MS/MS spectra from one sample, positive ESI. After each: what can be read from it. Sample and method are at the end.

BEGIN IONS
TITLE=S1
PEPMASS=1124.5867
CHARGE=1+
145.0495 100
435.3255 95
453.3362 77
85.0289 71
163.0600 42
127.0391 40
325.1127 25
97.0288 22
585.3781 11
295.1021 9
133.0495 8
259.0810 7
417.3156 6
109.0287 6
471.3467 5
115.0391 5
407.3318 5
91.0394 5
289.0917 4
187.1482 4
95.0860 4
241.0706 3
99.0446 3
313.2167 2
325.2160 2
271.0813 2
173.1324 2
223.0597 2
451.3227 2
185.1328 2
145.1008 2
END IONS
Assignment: Likely formula C53H86O24 ([M+NH4]+, ion C53H90NO24+). Retention 4.7 min.
Peak assignments: m/z 471.3467 C30H47O4+ | m/z 453.3362 C30H45O3+ | m/z 435.3255 C30H43O2+ | m/z 417.3156 C30H41O+ | m/z 407.3318 C29H43O+ | m/z 325.1127 C12H21O10+ | m/z 295.1021 C11H19O9+ | m/z 289.0917 C12H17O8+ | m/z 259.0810 C11H15O7+ | m/z 163.0600 C6H11O5+ | m/z 145.0495 C6H9O4+ | m/z 133.0495 C5H9O4+ | m/z 115.0391 C5H7O3+ | m/z 109.0287 C6H5O2+ | m/z 97.0288 C5H5O2+ | m/z 91.0394 C3H7O3+ | m/z 85.0289 C4H5O2+

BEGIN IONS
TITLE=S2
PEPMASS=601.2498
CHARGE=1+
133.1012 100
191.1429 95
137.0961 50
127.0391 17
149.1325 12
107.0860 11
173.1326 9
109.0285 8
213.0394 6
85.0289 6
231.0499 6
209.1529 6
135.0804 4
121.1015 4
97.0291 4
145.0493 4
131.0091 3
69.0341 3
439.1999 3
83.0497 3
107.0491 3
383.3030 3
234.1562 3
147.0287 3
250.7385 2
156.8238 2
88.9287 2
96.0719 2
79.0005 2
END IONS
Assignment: The ion is C28H41O14+. Retention 4.8 min.
Peak assignments: m/z 231.0499 C9H11O7+ | m/z 213.0394 C9H9O6+ | m/z 209.1529 C13H21O2+ | m/z 191.1429 C13H19O+ | m/z 173.1326 C13H17+ | m/z 149.1325 C11H17+ | m/z 137.0961 C9H13O+ | m/z 135.0804 C9H11O+ | m/z 133.1012 C10H13+ | m/z 121.1015 C9H13+ | m/z 109.0285 C6H5O2+ | m/z 107.0860 C8H11+ | m/z 97.0291 C5H5O2+ | m/z 85.0289 C4H5O2+

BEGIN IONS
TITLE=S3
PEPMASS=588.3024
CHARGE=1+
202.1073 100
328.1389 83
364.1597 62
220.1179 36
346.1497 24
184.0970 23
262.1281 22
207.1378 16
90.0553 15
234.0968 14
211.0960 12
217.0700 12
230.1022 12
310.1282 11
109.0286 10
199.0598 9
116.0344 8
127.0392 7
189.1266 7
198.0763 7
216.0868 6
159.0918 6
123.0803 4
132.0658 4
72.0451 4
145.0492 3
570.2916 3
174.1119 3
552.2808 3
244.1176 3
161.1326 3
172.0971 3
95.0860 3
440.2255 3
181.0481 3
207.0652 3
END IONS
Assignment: The ion is C28H46NO12+. Retention 4.6 min.
Peak assignments: m/z 364.1597 C15H26NO9+ | m/z 346.1497 C15H24NO8+ | m/z 328.1389 C15H22NO7+ | m/z 310.1282 C15H20NO6+ | m/z 262.1281 C11H20NO6+ | m/z 234.0968 C9H16NO6+ | m/z 230.1022 C10H16NO5+ | m/z 220.1179 C9H18NO5+ | m/z 217.0700 C9H13O6+ | m/z 216.0868 C9H14NO5+ | m/z 211.0960 C11H15O4+ | m/z 207.1378 C13H19O2+ | m/z 202.1073 C9H16NO4+ | m/z 199.0598 C9H11O5+ | m/z 198.0763 C9H12NO4+ | m/z 189.1266 C13H17O+ | m/z 184.0970 C9H14NO3+ | m/z 116.0344 C4H6NO3+ | m/z 109.0286 C6H5O2+ | m/z 90.0553 C3H8NO2+

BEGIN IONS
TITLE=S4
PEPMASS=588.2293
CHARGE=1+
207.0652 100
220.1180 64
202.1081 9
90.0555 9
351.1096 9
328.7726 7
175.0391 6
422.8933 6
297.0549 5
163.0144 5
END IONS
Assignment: Likely formula C26H37NO14 ([M+H]+, ion C26H38NO14+). Retention 4.8 min.
Peak assignments: m/z 351.1096 C17H19O8+ | m/z 220.1180 C9H18NO5+ | m/z 207.0652 C11H11O4+ | m/z 202.1081 C9H16NO4+ | m/z 175.0391 C10H7O3+ | m/z 90.0555 C3H8NO2+

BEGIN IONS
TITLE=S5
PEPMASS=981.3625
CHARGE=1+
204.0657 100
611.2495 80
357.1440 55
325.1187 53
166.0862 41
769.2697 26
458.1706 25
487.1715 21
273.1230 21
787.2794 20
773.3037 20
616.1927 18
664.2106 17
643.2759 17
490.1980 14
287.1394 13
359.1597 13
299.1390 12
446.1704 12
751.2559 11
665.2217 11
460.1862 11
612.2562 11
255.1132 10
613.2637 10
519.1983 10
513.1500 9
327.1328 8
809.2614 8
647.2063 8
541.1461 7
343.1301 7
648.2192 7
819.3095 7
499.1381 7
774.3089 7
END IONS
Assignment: Likely formula C47H56N4O19 ([M+H]+, ion C47H57N4O19+). Likely class: Tetrapyrroles and derivatives. Retention 4.7 min.
Peak assignments: m/z 819.3095 C41H47N4O14+ | m/z 809.2614 C36H45N2O19+ | m/z 664.2106 C27H38NO18+ | m/z 648.2192 C33H34N3O11+ | m/z 616.1927 C32H30N3O10+ | m/z 612.2562 C31H38N3O10+ | m/z 490.1980 C27H28N3O6+ | m/z 460.1862 C26H26N3O5+ | m/z 458.1706 C26H24N3O5+ | m/z 446.1704 C25H24N3O5+ | m/z 359.1597 C19H23N2O5+ | m/z 357.1440 C19H21N2O5+ | m/z 343.1301 C18H19N2O5+ | m/z 327.1328 C18H19N2O4+ | m/z 325.1187 C18H17N2O4+ | m/z 299.1390 C17H19N2O3+ | m/z 287.1394 C16H19N2O3+ | m/z 273.1230 C15H17N2O3+ | m/z 255.1132 C15H15N2O2+ | m/z 204.0657 C11H10NO3+ | m/z 166.0862 C9H12NO2+
Structure candidates for C47H56N4O19 [M+H]+, most likely first: C=CC1=C(C)C(=Cc2[nH]c(C3c4[nH]c(Cc5[nH]c(C=O)c(C)c5CCOC5OC(CO)C(O)C(O)C5O)c(C)c4C(=O)C3C(=O)OC)c(CCC(=O)OC3OC(C(=O)O)C(O)C(O)C3O)c2C)NC1=O (in silico) 7% | C=CC1=C(C)C(=Cc2[nH]c(C3c4[nH]c(Cc5[nH]c(C=O)c(C)c5CCOC5OC(C(=O)O)C(O)C(O)C5O)c(C)c4C(=O)C3C(=O)OC)c(CCC(=O)OC3OC(CO)C(O)C(O)C3O)c2C)NC1=O (in silico) 3% | something else 90%

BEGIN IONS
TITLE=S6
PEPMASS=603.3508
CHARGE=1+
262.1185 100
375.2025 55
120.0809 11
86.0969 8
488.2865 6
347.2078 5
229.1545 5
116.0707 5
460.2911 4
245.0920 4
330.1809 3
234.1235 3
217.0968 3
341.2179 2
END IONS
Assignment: Likely formula C30H46N6O7 ([M+H]+, ion C30H47N6O7+). Retention 4.8 min.
Peak assignments: m/z 488.2865 C25H38N5O5+ | m/z 460.2911 C24H38N5O4+ | m/z 375.2025 C19H27N4O4+ | m/z 262.1185 C13H16N3O3+ | m/z 229.1545 C11H21N2O3+ | m/z 120.0809 C8H10N+ | m/z 116.0707 C5H10NO2+ | m/z 86.0969 C5H12N+

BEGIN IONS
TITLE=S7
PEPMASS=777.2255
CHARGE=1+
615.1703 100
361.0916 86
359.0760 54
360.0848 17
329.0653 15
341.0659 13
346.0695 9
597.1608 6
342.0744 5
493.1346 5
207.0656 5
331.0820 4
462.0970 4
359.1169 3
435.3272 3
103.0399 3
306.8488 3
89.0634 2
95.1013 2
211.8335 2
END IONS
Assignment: Unknown. Retention 4.8 min.

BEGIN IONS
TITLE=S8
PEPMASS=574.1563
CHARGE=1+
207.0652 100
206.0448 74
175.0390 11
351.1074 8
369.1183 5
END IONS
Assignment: Likely formula C27H27NO13 ([M+H]+, ion C27H28NO13+). Likely class: Organooxygen compounds. Retention 4.8 min.
Peak assignments: m/z 369.1183 C17H21O9+ | m/z 351.1074 C17H19O8+ | m/z 207.0652 C11H11O4+ | m/z 206.0448 C10H8NO4+ | m/z 175.0390 C10H7O3+

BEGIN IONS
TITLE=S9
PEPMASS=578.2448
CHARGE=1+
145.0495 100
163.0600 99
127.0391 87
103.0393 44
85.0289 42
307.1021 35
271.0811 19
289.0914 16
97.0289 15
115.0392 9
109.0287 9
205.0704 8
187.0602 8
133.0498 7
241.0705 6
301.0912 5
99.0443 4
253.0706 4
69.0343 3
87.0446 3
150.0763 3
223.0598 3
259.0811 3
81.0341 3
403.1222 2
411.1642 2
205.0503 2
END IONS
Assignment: Likely formula C25H36O14 ([M+NH4]+, ion C25H40NO14+). Retention 4.8 min.
Peak assignments: m/z 307.1021 C12H19O9+ | m/z 301.0912 C13H17O8+ | m/z 289.0914 C12H17O8+ | m/z 271.0811 C12H15O7+ | m/z 241.0705 C11H13O6+ | m/z 205.0704 C8H13O6+ | m/z 187.0602 C8H11O5+ | m/z 163.0600 C6H11O5+ | m/z 145.0495 C6H9O4+ | m/z 133.0498 C5H9O4+ | m/z 115.0392 C5H7O3+ | m/z 109.0287 C6H5O2+ | m/z 103.0393 C4H7O3+ | m/z 99.0443 C5H7O2+ | m/z 97.0289 C5H5O2+ | m/z 85.0289 C4H5O2+

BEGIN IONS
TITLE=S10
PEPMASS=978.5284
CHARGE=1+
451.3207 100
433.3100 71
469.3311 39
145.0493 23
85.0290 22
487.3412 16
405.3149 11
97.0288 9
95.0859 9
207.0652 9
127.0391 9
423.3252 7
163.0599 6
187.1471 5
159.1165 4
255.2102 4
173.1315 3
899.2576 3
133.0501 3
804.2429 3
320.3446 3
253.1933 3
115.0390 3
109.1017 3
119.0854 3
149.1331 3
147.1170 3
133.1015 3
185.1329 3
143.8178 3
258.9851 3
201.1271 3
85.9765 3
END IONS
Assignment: Likely formula C47H76O20 ([M+NH4]+, ion C47H80NO20+). Retention 4.6 min.
Peak assignments: m/z 487.3412 C30H47O5+ | m/z 469.3311 C30H45O4+ | m/z 451.3207 C30H43O3+ | m/z 433.3100 C30H41O2+ | m/z 423.3252 C29H43O2+ | m/z 405.3149 C29H41O+ | m/z 207.0652 C11H11O4+ | m/z 163.0599 C6H11O5+ | m/z 159.1165 C12H15+ | m/z 145.0493 C6H9O4+ | m/z 97.0288 C5H5O2+ | m/z 95.0859 C7H11+ | m/z 85.0290 C4H5O2+

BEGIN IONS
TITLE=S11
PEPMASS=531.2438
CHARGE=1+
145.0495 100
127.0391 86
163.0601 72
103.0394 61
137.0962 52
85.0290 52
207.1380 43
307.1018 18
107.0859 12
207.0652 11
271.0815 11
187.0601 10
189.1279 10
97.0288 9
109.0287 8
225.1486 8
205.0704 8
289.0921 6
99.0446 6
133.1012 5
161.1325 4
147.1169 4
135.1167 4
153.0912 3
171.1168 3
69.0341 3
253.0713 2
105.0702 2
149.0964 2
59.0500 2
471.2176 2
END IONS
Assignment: Likely formula C25H38O12 ([M+H]+, ion C25H39O12+). Retention 4.7 min.
Peak assignments: m/z 307.1018 C12H19O9+ | m/z 289.0921 C12H17O8+ | m/z 271.0815 C12H15O7+ | m/z 225.1486 C13H21O3+ | m/z 207.1380 C13H19O2+ | m/z 207.0652 C11H11O4+ | m/z 205.0704 C8H13O6+ | m/z 189.1279 C13H17O+ | m/z 187.0601 C8H11O5+ | m/z 163.0601 C6H11O5+ | m/z 161.1325 C12H17+ | m/z 147.1169 C11H15+ | m/z 145.0495 C6H9O4+ | m/z 137.0962 C9H13O+ | m/z 133.1012 C10H13+ | m/z 109.0287 C6H5O2+ | m/z 107.0859 C8H11+ | m/z 103.0394 C4H7O3+ | m/z 99.0446 C5H7O2+ | m/z 97.0288 C5H5O2+ | m/z 85.0290 C4H5O2+

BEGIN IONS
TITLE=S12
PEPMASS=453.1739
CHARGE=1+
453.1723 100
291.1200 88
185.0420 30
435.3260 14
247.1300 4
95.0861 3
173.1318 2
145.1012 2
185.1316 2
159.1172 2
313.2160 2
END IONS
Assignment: Likely formula C20H30O10 ([M+Na]+, ion C20H30NaO10+). Retention 4.6 min.
Peak assignments: m/z 453.1723 C20H30NaO10+ (precursor) | m/z 291.1200 C14H20NaO5+ | m/z 247.1300 C13H20NaO3+ | m/z 185.0420 C6H10NaO5+

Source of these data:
Source: Ananas comosus
MS platform: Orbitrap Fusion
Setting: botanical garden, adult live plants
Material: leaf
Dataset: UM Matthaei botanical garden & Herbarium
